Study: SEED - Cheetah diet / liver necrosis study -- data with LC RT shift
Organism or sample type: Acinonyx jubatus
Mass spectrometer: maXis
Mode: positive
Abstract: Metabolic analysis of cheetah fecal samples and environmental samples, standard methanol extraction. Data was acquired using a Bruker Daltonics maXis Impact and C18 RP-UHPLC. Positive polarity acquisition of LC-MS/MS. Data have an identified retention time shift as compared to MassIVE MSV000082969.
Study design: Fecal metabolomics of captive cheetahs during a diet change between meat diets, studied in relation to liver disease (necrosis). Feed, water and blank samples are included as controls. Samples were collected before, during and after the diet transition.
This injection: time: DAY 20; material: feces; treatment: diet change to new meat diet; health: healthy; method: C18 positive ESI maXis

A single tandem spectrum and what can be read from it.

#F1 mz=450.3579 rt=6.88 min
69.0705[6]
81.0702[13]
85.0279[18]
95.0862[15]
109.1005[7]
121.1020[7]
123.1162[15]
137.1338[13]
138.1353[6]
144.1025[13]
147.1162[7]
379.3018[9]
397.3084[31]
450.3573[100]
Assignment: Composition C27H48NO4+; not identified further. (p = 0.99).
Assigned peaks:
- 69.0705 C5H9+
- 81.0702 C6H9+
- 85.0279 C4H5O2+
- 95.0862 C7H11+
- 109.1005 C8H13+
- 123.1162 C9H15+
- 144.1025 C7H14NO2+
- 147.1162 C11H15+
- 397.3084 C27H41O2+ (2 H2O + NH3 lost)
- 450.3573 C27H48NO4+ (precursor)
